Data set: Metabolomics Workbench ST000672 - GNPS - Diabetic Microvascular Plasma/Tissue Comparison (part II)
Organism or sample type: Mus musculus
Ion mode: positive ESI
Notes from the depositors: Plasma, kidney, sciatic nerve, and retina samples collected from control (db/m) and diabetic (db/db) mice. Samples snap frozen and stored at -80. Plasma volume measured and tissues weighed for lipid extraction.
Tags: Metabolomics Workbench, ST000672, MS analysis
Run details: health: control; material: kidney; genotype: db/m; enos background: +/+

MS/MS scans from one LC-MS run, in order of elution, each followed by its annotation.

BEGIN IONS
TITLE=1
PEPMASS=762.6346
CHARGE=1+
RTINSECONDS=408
184.073 100
385.273 51
185.076 42
378.275 24 C19H41NO4P+
186.077 20
621.521 14 C35H74O6P+ (C8H15NO lost)
760.149 8
125.000 5 C2H6O4P+
508.279 3
744.530 3
END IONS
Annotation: ether phosphatidylcholine; PC O-35:0; C43H88NO7P; [M+H]+.

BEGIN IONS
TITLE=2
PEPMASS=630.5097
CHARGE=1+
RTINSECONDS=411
285.241 100 C17H33O3+
630.507 93 C39H68NO5+ precursor
595.466 39
613.479 25 C39H65O5+ (NH3 lost)
385.271 17 C25H37O3+
311.239 14 C22H31O+
293.225 8 C22H29+
227.179 4 C17H23+
223.155 3
169.100 3
END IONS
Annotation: DG 14:0_22:6, C39H64O5, [M+NH4]+; diacylglycerol by its class-specific fragments.

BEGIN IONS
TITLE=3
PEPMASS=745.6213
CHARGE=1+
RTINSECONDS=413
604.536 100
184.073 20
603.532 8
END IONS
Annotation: Likely formula C42H85N2O6P ([M+H]+, ion C42H86N2O6P+). Class: Sphingolipids.

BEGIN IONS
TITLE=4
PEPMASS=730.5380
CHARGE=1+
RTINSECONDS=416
730.534 100 C47H72NO5+ precursor
385.271 52 C25H37O3+
713.508 14
695.496 14
311.235 5 C22H31O+
293.225 4 C22H29+
589.514 3
171.116 2
575.503 2
185.135 2
END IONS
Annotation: Level 4: C47H72NO5+.

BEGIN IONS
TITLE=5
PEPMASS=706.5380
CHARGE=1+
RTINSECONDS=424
706.541 100 C38H77NO8P+ precursor
565.515 40 C36H69O4+ (C2H8NO4P lost)
184.073 18
361.273 5 C23H37O3+
385.276 4 C25H37O3+
671.495 4
689.503 2
186.082 1
185.076 1
311.242 1
END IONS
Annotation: The ion is C38H77NO8P+. Class: Glycerophospholipids.

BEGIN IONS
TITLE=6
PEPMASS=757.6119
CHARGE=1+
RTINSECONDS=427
184.073 100
616.536 83
602.527 42 C35H73NO4P+ (C8H13NO2 lost)
698.491 17
601.507 15 C34H70N2O4P+ (C9H16O2 lost)
739.627 14
574.479 12
552.508 12
614.568 11
747.586 9
END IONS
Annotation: Lipid SM 38:2;O2 (C43H85N2O6P, [M+H]+); chains and positions are not fixed.

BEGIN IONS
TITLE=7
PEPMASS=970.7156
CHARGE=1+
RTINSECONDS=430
952.700 100
628.598 79
970.709 66 C54H100NO13+ precursor
790.648 46
262.252 18 C18H32N+
610.587 16
808.659 15
646.606 13
598.587 2
280.263 2
END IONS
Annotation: Level 4: C54H99NO13 | [M+H]+.

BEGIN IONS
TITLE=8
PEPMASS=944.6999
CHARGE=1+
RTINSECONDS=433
926.686 100
944.695 97 C52H98NO13+ precursor
602.585 78 C40H76NO2+
764.634 40
262.252 24 C18H32N+
782.644 15
584.574 15
620.593 12 C40H78NO3+
627.532 3
280.263 3 C18H34NO+
END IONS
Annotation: Level 3: related to Hex2Cer 42:3;O2, with -C2H2 (-26.0157 Da). So [M+H]+ of C52H97NO13. Most simply C2H2 fewer, position undetermined. The link is tentative.

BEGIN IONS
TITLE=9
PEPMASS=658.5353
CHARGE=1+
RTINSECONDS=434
658.535 100 C41H72NO5+ precursor
313.273 59 C19H37O3+
641.510 28 C41H69O5+ (NH3 lost)
337.275 26 C21H37O3+
623.501 19 C41H67O4+ (H2O + NH3 lost)
339.288 11 C21H39O3+
385.272 10 C25H37O3+
311.237 6 C22H31O+
361.271 5 C23H37O3+
287.236 4 C20H31O+
END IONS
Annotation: Lipid: DG 38:6 (C41H68O5, [M+NH4]+).

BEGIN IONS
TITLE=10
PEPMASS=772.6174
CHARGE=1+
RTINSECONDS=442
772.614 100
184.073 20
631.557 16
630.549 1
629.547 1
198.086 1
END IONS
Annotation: [M+H]+ of PC O-36:2, C44H86NO7P (rule-based lipid annotation). Only the total of carbons and double bonds is known.

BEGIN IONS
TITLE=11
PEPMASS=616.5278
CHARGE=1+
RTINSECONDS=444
599.502 100 C39H67O4+ (NH3 lost)
616.525 91 C39H70NO4+ precursor
262.253 76 C18H32N+
311.235 54 C22H31O+
385.274 42
581.492 38 C39H65O3+ (H2O + NH3 lost)
293.226 24 C22H29+
598.591 24
269.231 16
280.262 14 C18H34NO+
END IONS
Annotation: The ion is C39H70NO4+.

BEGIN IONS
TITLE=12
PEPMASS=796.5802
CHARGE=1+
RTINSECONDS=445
655.563 100 C43H75O4+ (C2H8NO4P lost)
184.073 16
369.336 2
END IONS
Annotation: The ion is C45H83NO8P+. Class: Glycerophospholipids.
